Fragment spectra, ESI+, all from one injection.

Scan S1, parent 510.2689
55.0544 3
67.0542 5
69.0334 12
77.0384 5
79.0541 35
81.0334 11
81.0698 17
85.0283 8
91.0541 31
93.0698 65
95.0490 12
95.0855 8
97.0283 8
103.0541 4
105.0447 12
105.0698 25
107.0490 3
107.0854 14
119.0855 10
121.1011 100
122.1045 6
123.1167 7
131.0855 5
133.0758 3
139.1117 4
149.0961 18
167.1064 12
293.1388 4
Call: C26H40NO9+; most likely C26H36O9 as [M+NH4]+. No structure assigned. (p = 0.92). Retention time: 440 s. Collision energy 60.
Assigned peaks: 67.0542: C5H7+; 69.0334: C4H5O+; 77.0384: C6H5+; 79.0541: C6H7+; 81.0334: C5H5O+; 81.0698: C6H9+; 85.0283: C4H5O2+; 91.0541: C7H7+; 93.0698: C7H9+; 95.0490: C6H7O+; 95.0855: C7H11+; 97.0283: C5H5O2+; 105.0698: C8H9+; 107.0854: C8H11+; 119.0855: C9H11+; 121.1011: C9H13+; 123.1167: C9H15+; 131.0855: C10H11+; 149.0961: C10H13O+; 167.1064: C10H15O2+

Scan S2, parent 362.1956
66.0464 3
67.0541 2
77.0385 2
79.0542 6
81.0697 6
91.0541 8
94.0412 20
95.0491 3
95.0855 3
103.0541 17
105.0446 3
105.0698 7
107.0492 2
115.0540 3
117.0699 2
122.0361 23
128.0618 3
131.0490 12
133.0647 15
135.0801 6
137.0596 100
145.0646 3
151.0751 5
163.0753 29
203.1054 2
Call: Ion formula C20H28NO5+; adduct and structure open. (p = 0.99). Retention time: 442 s. Collision energy 60.
Assigned peaks: 79.0542: C6H7+; 81.0697: C6H9+; 91.0541: C7H7+; 94.0412: C6H6O+•; 103.0541: C8H7+; 105.0698: C8H9+; 122.0361: C7H6O2+•; 131.0490: C9H7O+; 133.0647: C9H9O+; 135.0801: C9H11O+; 137.0596: C8H9O2+; 151.0751: C9H11O2+; 163.0753: C10H11O2+

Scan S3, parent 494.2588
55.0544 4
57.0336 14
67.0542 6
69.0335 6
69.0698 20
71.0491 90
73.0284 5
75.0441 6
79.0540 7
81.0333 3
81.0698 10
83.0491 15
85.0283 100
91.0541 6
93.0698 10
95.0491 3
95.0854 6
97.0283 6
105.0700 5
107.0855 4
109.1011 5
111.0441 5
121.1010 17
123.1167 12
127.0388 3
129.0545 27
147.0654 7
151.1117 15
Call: C22H40NO11+; most likely C22H36O11 as [M+NH4]+. No structure assigned. (p = 0.98). Retention time: 444 s. Collision energy 60.
Assigned peaks: 57.0336: C3H5O+; 67.0542: C5H7+; 69.0335: C4H5O+; 69.0698: C5H9+; 71.0491: C4H7O+; 73.0284: C3H5O2+; 75.0441: C3H7O2+; 79.0540: C6H7+; 81.0698: C6H9+; 83.0491: C5H7O+; 85.0283: C4H5O2+; 91.0541: C7H7+; 93.0698: C7H9+; 95.0854: C7H11+; 97.0283: C5H5O2+; 105.0700: C8H9+; 107.0855: C8H11+; 109.1011: C8H13+; 111.0441: C6H7O2+; 121.1010: C9H13+; 123.1167: C9H15+; 129.0545: C6H9O3+; 147.0654: C6H11O4+; 151.1117: C10H15O+
Structure candidates for C22H36O11 [M+NH4]+, most likely first: CC(C)=CCCC(C)=CC(=O)OC1OC(COC2OC(C)C(O)C(O)C2O)C(O)C(O)C1O (0.22); none of these (0.78)

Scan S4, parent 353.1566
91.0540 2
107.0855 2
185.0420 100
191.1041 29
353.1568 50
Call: C16H26NaO7+; most likely C16H26O7 as [M+Na]+. No structure assigned. (p = 0.99). Retention time: 449 s. Collision energy 60.
Assigned peaks: 185.0420: C6H10NaO5+; 191.1041: C10H16NaO2+; 353.1568: precursor

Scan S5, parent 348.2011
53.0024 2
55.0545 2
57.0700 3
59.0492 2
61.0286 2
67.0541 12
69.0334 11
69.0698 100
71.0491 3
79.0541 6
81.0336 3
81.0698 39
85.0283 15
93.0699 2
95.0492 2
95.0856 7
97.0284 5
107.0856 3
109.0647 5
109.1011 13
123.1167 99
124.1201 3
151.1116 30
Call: C16H30NO7+; most likely C16H26O7 as [M+NH4]+. No structure assigned. (p = 0.80). Retention time: 450 s. Collision energy 60.
Assigned peaks: 67.0541: C5H7+; 69.0334: C4H5O+; 69.0698: C5H9+; 79.0541: C6H7+; 81.0698: C6H9+; 85.0283: C4H5O2+; 95.0856: C7H11+; 97.0284: C5H5O2+; 109.0647: C7H9O+; 109.1011: C8H13+; 123.1167: C9H15+; 151.1116: C10H15O+

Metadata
Organism: Quercus ilex
Mass spectrometer: Thermo Q Exactive Orbitrap
Sample: time: day 12; material: leaf; method: positive mode; treatment: control (watered, not inoculated); chromatography: Reversed phase; ACQUITY UPLC BEH C18 (100 x 2.1mm,1.7um)
Study: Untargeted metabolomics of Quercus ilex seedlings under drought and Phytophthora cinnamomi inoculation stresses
